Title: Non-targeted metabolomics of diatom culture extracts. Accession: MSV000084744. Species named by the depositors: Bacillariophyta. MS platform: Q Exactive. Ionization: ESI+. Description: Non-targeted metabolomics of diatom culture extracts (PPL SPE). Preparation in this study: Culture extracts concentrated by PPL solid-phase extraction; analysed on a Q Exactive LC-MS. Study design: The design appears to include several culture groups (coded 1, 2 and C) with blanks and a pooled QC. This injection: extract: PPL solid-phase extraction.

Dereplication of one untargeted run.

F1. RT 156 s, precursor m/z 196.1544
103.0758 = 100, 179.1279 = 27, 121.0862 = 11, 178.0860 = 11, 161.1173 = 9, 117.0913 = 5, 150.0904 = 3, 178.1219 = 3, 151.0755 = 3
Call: Likely formula C8H18O4 ([M+NH4]+, ion C8H22NO4+). Likely class: Organooxygen compounds.
Peaks:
- 179.1279 = C8H19O4+ (NH3 lost)
- 161.1173 = C8H17O3+ (H2O + NH3 lost)
- 117.0913 = C6H13O2+ (C2H9NO2 lost)
- 103.0758 = C5H11O2+ (C3H11NO2 lost)
Possible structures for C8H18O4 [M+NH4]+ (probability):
- 8% 2-(2-(2-ethoxyethoxy)ethoxy)ethanol, COCCOCCOCCOC
- 3% 3-[3-(2-hydroxyethoxy)propoxy]propan-1-ol, OCCCOCCCOCCO
- 3% 1-[1-(2-hydroxyethoxy)propan-2-yloxy]propan-2-ol, CC(O)COC(C)COCCO (in silico)
- 86% not listed

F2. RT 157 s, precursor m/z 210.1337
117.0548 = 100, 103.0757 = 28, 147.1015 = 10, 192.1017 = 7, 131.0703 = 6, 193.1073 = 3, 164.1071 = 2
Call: The ion is C8H20NO5+.
Peaks:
- 147.1015 = C7H15O3+ (CH5NO2 lost)
- 131.0703 = C6H11O3+ (C2H9NO2 lost)
- 117.0548 = C5H9O3+ (C3H11NO2 lost)
- 103.0757 = C5H11O2+

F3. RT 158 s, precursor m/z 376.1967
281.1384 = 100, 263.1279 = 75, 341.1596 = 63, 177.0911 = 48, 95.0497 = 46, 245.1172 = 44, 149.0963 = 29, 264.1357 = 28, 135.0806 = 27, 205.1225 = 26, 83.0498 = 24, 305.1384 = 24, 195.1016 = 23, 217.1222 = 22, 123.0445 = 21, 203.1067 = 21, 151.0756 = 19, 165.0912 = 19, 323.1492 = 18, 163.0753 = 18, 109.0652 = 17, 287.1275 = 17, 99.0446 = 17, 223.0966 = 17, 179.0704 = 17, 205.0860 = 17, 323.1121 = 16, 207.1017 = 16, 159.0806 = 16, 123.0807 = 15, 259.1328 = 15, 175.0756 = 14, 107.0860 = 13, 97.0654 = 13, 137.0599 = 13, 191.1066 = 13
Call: Likely formula C17H26O8 ([M+NH4]+, ion C17H30NO8+).
Peaks:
- 341.1596 = C17H25O7+ (H2O + NH3 lost)
- 323.1492 = C17H23O6+ (2 H2O + NH3 lost)
- 305.1384 = C17H21O5+ (H9NO3 lost)
- 287.1275 = C17H19O4+ (H11NO4 lost)
- 281.1384 = C15H21O5+ (C2H9NO3 lost)
- 264.1357 = C15H20O4+•
- 263.1279 = C15H19O4+
- 259.1328 = C16H19O3+
- 245.1172 = C15H17O3+
- 217.1222 = C14H17O2+
- 205.1225 = C13H17O2+
- 205.0860 = C12H13O3+
- 203.1067 = C13H15O2+
- 195.1016 = C11H15O3+
- 191.1066 = C12H15O2+
- 179.0704 = C10H11O3+
- 177.0911 = C11H13O2+
- 175.0756 = C11H11O2+
- 165.0912 = C10H13O2+
- 163.0753 = C10H11O2+
- 159.0806 = C11H11O+
- 151.0756 = C9H11O2+
- 137.0599 = C8H9O2+
- 123.0445 = C7H7O2+
- 109.0652 = C7H9O+
- 107.0860 = C8H11+
- 99.0446 = C5H7O2+
- 97.0654 = C6H9O+
- 95.0497 = C6H7O+
- 83.0498 = C5H7O+

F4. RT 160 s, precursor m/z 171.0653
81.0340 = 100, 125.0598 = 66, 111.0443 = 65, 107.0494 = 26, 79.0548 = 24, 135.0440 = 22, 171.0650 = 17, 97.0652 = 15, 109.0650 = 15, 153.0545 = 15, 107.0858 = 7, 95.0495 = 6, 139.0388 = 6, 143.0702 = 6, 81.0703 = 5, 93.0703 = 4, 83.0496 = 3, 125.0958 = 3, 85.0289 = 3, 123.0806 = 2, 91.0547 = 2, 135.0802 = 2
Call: The ion is C8H11O4+.
Peaks:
- 171.0650 = precursor
- 153.0545 = C8H9O3+ (H2O lost)
- 143.0702 = C7H11O3+ (CO lost)
- 139.0388 = C7H7O3+ (CH4O lost)
- 135.0440 = C8H7O2+ (2 H2O lost)
- 125.0598 = C7H9O2+ (CH2O2 lost)
- 111.0443 = C6H7O2+ (C2H4O2 lost)
- 109.0650 = C7H9O+ (CH2O3 lost)
- 107.0494 = C7H7O+ (CH2O2 + H2O lost)
- 97.0652 = C6H9O+ (C2H2O3 lost)
- 95.0495 = C6H7O+ (C2H4O3 lost)
- 81.0703 = C6H9+ (C2H2O4 lost)
- 81.0340 = C5H5O+ (C3H6O3 lost)
- 79.0548 = C6H7+ (C2H4O4 lost)

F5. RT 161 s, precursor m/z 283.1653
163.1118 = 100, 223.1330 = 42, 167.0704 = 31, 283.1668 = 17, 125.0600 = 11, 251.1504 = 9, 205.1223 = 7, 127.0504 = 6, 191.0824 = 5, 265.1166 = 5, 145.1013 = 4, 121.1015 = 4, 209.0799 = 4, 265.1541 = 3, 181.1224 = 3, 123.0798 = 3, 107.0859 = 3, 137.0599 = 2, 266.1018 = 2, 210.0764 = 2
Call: Ion C14H23N2O4+; neutral C14H22N2O4, RDBE 5; structure open.
Peaks:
- 283.1668 = precursor
- 223.1330 = C13H19O3+ (CH4N2O lost)
- 205.1223 = C13H17O2+ (CH6N2O2 lost)
- 167.0704 = C9H11O3+
- 163.1118 = C11H15O+
- 127.0504 = C5H7N2O2+
- 125.0600 = C7H9O2+

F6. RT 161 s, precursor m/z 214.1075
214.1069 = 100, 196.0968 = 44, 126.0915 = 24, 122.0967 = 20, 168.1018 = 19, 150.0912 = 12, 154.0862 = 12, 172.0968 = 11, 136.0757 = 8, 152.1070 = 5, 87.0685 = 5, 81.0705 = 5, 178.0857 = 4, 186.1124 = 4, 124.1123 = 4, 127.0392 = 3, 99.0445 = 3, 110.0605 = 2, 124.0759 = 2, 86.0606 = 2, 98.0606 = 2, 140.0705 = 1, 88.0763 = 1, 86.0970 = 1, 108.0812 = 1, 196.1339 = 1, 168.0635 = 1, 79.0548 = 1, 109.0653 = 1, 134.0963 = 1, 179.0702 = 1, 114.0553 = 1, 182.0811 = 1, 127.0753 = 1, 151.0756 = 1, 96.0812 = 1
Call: Likely formula C10H15NO4 ([M+H]+, ion C10H16NO4+).
Peaks:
- 214.1069 = precursor
- 196.0968 = C10H14NO3+ (H2O lost)
- 186.1124 = C9H16NO3+ (CO lost)
- 178.0857 = C10H12NO2+ (2 H2O lost)
- 172.0968 = C8H14NO3+ (C2H2O lost)
- 168.1018 = C9H14NO2+ (CH2O2 lost)
- 154.0862 = C8H12NO2+ (C2H4O2 lost)
- 152.1070 = C9H14NO+ (CH2O3 lost)
- 150.0912 = C9H12NO+ (CH2O2 + H2O lost)
- 136.0757 = C8H10NO+ (C2H6O3 lost)
- 127.0392 = C6H7O3+ (C4H9NO lost)
- 126.0915 = C7H12NO+ (C3H4O3 lost)
- 124.1123 = C8H14N+ (C2H2O4 lost)
- 124.0759 = C7H10NO+ (C3H6O3 lost)
- 122.0967 = C8H12N+ (C2H4O4 lost)
- 110.0605 = C6H8NO+
- 99.0445 = C5H7O2+
- 81.0705 = C6H9+

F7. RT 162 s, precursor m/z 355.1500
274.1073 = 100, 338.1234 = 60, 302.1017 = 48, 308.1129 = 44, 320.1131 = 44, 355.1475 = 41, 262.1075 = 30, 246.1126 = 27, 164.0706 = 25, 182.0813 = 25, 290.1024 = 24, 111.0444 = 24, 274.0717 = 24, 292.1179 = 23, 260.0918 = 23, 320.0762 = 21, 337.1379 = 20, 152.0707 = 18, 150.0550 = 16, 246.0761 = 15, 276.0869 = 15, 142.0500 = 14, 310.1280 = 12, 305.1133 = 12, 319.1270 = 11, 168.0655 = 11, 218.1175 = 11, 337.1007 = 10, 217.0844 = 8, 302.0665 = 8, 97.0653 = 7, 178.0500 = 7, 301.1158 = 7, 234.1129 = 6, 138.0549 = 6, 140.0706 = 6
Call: The ion is C16H23N2O7+.
Peaks:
- 355.1475 = precursor
- 338.1234 = C16H20NO7+ (NH3 lost)
- 320.1131 = C16H18NO6+ (H2O + NH3 lost)
- 310.1280 = C15H20NO6+ (CH3NO lost)
- 308.1129 = C15H18NO6+ (CH5NO lost)
- 305.1133 = C15H17N2O5+ (CH6O2 lost)
- 302.1017 = C16H16NO5+ (2 H2O + NH3 lost)
- 292.1179 = C15H18NO5+ (CH5NO2 lost)
- 290.1024 = C15H16NO5+ (CH7NO2 lost)
- 276.0869 = C14H14NO5+ (C2H9NO2 lost)
- 274.1073 = C15H16NO4+ (CH7NO3 lost)
- 274.0717 = C14H12NO5+ (C2H11NO2 lost)
- 262.1075 = C14H16NO4+ (C2H7NO3 lost)
- 260.0918 = C14H14NO4+ (C2H9NO3 lost)
- 246.1126 = C14H16NO3+
- 246.0761 = C13H12NO4+
- 234.1129 = C13H16NO3+
- 218.1175 = C13H16NO2+
- 182.0813 = C9H12NO3+
- 178.0500 = C9H8NO3+
- 168.0655 = C8H10NO3+
- 164.0706 = C9H10NO2+
- 152.0707 = C8H10NO2+
- 150.0550 = C8H8NO2+
- 142.0500 = C6H8NO3+
- 140.0706 = C7H10NO2+
- 138.0549 = C7H8NO2+
- 111.0444 = C6H7O2+
- 97.0653 = C6H9O+

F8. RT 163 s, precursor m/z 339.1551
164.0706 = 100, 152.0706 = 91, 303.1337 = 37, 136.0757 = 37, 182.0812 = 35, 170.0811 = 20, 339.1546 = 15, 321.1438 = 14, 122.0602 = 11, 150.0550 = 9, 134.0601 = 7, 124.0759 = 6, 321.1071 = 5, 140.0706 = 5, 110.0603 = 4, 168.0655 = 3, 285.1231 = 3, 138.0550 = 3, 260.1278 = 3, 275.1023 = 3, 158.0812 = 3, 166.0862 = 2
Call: The ion is C16H23N2O6+.
Peaks:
- 339.1546 = precursor
- 321.1438 = C16H21N2O5+ (H2O lost)
- 303.1337 = C16H19N2O4+ (2 H2O lost)
- 182.0812 = C9H12NO3+
- 170.0811 = C8H12NO3+
- 164.0706 = C9H10NO2+
- 152.0706 = C8H10NO2+
- 150.0550 = C8H8NO2+
- 140.0706 = C7H10NO2+
- 136.0757 = C8H10NO+
- 134.0601 = C8H8NO+
- 124.0759 = C7H10NO+
- 122.0602 = C7H8NO+

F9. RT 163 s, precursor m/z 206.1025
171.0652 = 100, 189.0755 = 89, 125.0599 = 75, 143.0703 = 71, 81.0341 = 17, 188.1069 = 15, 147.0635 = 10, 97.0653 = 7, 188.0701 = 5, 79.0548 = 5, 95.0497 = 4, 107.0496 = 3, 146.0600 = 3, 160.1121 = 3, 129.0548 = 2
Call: Likely formula C8H12O5 ([M+NH4]+, ion C8H16NO5+).
Peaks:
- 189.0755 = C8H13O5+ (NH3 lost)
- 171.0652 = C8H11O4+ (H2O + NH3 lost)
- 143.0703 = C7H11O3+ (CH5NO2 lost)
- 125.0599 = C7H9O2+ (CH7NO3 lost)
- 97.0653 = C6H9O+
- 81.0341 = C5H5O+
- 79.0548 = C6H7+

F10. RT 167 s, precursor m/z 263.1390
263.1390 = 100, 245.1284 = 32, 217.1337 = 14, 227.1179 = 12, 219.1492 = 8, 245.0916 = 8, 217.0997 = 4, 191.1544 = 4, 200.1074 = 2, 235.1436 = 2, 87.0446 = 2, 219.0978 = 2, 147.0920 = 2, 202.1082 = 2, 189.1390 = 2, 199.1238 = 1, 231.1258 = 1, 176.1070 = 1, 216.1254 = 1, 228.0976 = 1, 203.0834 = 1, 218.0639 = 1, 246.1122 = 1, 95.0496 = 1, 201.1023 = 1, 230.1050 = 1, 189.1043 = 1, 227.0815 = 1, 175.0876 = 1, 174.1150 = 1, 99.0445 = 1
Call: The ion is C14H19N2O3+.
Peaks:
- 263.1390 = precursor
- 245.1284 = C14H17N2O2+ (H2O lost)
- 235.1436 = C13H19N2O2+ (CO lost)
- 227.1179 = C14H15N2O+ (2 H2O lost)
- 219.1492 = C13H19N2O+ (CO2 lost)
- 217.1337 = C13H17N2O+ (CH2O2 lost)
- 200.1074 = C13H14NO+ (CH5NO2 lost)
- 199.1238 = C13H15N2+ (CH2O2 + H2O lost)
- 191.1544 = C12H19N2+ (C2O3 lost)
- 189.1390 = C12H17N2+ (C2H2O3 lost)
- 147.0920 = C9H11N2+
- 87.0446 = C4H7O2+

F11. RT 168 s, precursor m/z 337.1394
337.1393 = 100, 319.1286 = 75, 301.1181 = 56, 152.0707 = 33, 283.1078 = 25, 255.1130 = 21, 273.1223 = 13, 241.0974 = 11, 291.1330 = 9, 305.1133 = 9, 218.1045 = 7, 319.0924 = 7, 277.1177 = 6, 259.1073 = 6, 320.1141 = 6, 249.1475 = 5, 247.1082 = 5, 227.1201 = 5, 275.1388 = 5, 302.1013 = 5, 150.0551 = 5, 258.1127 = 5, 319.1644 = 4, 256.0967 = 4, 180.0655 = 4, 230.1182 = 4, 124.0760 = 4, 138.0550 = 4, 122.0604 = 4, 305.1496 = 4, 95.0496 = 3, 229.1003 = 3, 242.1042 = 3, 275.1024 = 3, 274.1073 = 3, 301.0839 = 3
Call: Likely formula C16H20N2O6 ([M+H]+, ion C16H21N2O6+).
Peaks:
- 337.1393 = precursor
- 319.1286 = C16H19N2O5+ (H2O lost)
- 305.1133 = C15H17N2O5+ (CH4O lost)
- 301.1181 = C16H17N2O4+ (2 H2O lost)
- 291.1330 = C15H19N2O4+ (CH2O2 lost)
- 283.1078 = C16H15N2O3+ (3 H2O lost)
- 277.1177 = C14H17N2O4+ (C2H4O2 lost)
- 275.1388 = C15H19N2O3+ (CH2O3 lost)
- 275.1024 = C14H15N2O4+ (C2H6O2 lost)
- 274.1073 = C15H16NO4+ (CH5NO2 lost)
- 259.1073 = C14H15N2O3+ (C2H6O3 lost)
- 258.1127 = C15H16NO3+ (CH5NO3 lost)
- 256.0967 = C15H14NO3+ (CH7NO3 lost)
- 255.1130 = C15H15N2O2+ (CH6O4 lost)
- 247.1082 = C13H15N2O3+ (C3H6O3 lost)
- 241.0974 = C14H13N2O2+ (C2H8O4 lost)
- 230.1182 = C14H16NO2+
- 180.0655 = C9H10NO3+
- 152.0707 = C8H10NO2+
- 150.0551 = C8H8NO2+
- 138.0550 = C7H8NO2+
- 124.0760 = C7H10NO+
- 122.0604 = C7H8NO+
- 95.0496 = C6H7O+

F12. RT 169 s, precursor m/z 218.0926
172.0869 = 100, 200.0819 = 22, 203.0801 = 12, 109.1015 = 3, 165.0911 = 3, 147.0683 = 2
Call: Not annotated.

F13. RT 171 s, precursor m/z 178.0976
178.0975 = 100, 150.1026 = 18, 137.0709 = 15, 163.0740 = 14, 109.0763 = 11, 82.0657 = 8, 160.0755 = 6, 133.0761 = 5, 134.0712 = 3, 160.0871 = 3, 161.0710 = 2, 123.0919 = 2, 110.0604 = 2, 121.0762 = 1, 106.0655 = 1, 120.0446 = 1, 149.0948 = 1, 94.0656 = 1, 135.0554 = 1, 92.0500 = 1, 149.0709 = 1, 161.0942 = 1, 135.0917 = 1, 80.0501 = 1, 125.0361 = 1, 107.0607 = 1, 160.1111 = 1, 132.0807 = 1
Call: The ion is C9H12N3O+.
Peaks:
- 178.0975 = precursor
- 163.0740 = C8H9N3O+•
- 161.0710 = C9H9N2O+ (NH3 lost)
- 160.0871 = C9H10N3+ (H2O lost)
- 150.1026 = C8H12N3+ (CO lost)
- 149.0709 = C8H9N2O+ (CH3N lost)
- 137.0709 = C7H9N2O+ (C2H3N lost)
- 135.0554 = C7H7N2O+ (C2H5N lost)
- 134.0712 = C7H8N3+ (C2H4O lost)
- 133.0761 = C8H9N2+ (CH3NO lost)
- 121.0762 = C7H9N2+ (C2H3NO lost)
- 120.0446 = C7H6NO+ (C2H6N2 lost)
- 110.0604 = C6H8NO+ (C3H4N2 lost)
- 109.0763 = C6H9N2+ (C3H3NO lost)
- 106.0655 = C7H8N+ (C2H4N2O lost)
- 94.0656 = C6H8N+ (C3H4N2O lost)
- 92.0500 = C6H6N+ (C3H6N2O lost)
- 82.0657 = C5H8N+ (C4H4N2O lost)

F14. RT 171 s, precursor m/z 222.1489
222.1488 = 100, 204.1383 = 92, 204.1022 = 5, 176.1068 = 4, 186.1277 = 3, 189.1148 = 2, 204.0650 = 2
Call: The ion is C13H20NO2+.
Peaks:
- 222.1488 = precursor
- 204.1383 = C13H18NO+ (H2O lost)
- 176.1068 = C11H14NO+ (C2H6O lost)

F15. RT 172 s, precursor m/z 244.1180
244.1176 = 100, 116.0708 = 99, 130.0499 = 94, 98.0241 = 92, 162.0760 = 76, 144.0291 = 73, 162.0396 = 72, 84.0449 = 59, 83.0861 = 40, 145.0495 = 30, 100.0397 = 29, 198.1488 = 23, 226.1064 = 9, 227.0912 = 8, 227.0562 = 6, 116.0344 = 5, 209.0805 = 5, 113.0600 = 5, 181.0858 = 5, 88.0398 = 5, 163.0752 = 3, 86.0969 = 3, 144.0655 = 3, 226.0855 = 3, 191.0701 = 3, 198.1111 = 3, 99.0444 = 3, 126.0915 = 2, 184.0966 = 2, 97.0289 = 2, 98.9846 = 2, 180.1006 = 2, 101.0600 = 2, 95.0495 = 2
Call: Formula only (level 4): C11H17NO5, [M+H]+.
Peaks:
- 244.1176 = precursor
- 227.0912 = C11H15O5+ (NH3 lost)
- 226.1064 = C11H16NO4+ (H2O lost)
- 209.0805 = C11H13O4+ (H2O + NH3 lost)
- 181.0858 = C10H13O3+ (CH5NO2 lost)
- 162.0760 = C6H12NO4+ (C5H6O lost)
- 162.0396 = C5H8NO5+ (C6H10 lost)
- 145.0495 = C6H9O4+ (C5H9NO lost)
- 144.0291 = C5H6NO4+
- 130.0499 = C5H8NO3+
- 116.0708 = C5H10NO2+
- 116.0344 = C4H6NO3+
- 113.0600 = C6H9O2+
- 100.0397 = C4H6NO2+
- 98.0241 = C4H4NO2+
- 88.0398 = C3H6NO2+
- 84.0449 = C4H6NO+
- 83.0861 = C6H11+

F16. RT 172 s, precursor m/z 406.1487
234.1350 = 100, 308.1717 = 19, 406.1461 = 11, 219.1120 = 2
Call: Unassigned.

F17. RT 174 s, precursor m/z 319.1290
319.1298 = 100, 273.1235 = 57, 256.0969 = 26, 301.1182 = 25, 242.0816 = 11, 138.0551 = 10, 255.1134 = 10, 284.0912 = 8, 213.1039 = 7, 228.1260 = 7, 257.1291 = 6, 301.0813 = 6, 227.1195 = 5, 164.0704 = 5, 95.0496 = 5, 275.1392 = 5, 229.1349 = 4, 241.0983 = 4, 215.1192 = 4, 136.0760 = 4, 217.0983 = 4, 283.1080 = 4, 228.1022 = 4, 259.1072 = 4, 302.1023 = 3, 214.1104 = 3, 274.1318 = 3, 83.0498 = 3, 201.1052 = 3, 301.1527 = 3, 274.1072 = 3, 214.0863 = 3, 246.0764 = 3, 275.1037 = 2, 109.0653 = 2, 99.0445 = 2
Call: The ion is C16H19N2O5+.
Peaks:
- 319.1298 = precursor
- 302.1023 = C16H16NO5+ (NH3 lost)
- 301.1182 = C16H17N2O4+ (H2O lost)
- 284.0912 = C16H14NO4+ (H2O + NH3 lost)
- 283.1080 = C16H15N2O3+ (2 H2O lost)
- 275.1392 = C15H19N2O3+ (CO2 lost)
- 274.1072 = C15H16NO4+ (CH3NO lost)
- 273.1235 = C15H17N2O3+ (CH2O2 lost)
- 259.1072 = C14H15N2O3+ (C2H4O2 lost)
- 257.1291 = C15H17N2O2+ (CH2O3 lost)
- 256.0969 = C15H14NO3+ (CH5NO2 lost)
- 255.1134 = C15H15N2O2+ (CH2O2 + H2O lost)
- 246.0764 = C13H12NO4+ (C3H7NO lost)
- 242.0816 = C14H12NO3+ (C2H7NO2 lost)
- 228.1260 = C14H16N2O+•
- 228.1022 = C14H14NO2+ (C2H5NO3 lost)
- 214.0863 = C13H12NO2+
- 164.0704 = C9H10NO2+
- 138.0551 = C7H8NO2+
- 136.0760 = C8H10NO+
- 109.0653 = C7H9O+
- 99.0445 = C5H7O2+
- 95.0496 = C6H7O+
- 83.0498 = C5H7O+

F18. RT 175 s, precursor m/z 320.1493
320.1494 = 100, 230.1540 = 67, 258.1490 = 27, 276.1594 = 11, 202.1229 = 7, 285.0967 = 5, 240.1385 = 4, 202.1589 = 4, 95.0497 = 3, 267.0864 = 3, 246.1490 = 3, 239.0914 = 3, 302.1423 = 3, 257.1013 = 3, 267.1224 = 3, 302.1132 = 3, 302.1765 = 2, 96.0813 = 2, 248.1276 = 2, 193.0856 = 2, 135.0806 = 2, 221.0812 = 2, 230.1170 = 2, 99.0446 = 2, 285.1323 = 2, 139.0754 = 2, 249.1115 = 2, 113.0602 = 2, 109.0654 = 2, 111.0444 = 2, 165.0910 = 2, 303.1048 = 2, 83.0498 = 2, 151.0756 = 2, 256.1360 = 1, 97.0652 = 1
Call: Likely formula C17H21NO5 ([M+H]+, ion C17H22NO5+).
Peaks:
- 320.1494 = precursor
- 276.1594 = C16H22NO3+ (CO2 lost)
- 258.1490 = C16H20NO2+ (CH2O3 lost)
- 246.1490 = C15H20NO2+ (C2H2O3 lost)
- 240.1385 = C16H18NO+ (CH4O4 lost)
- 239.0914 = C12H15O5+ (C5H7N lost)
- 230.1540 = C15H20NO+ (C2H2O4 lost)
- 202.1589 = C14H20N+
- 202.1229 = C13H16NO+
- 95.0497 = C6H7O+
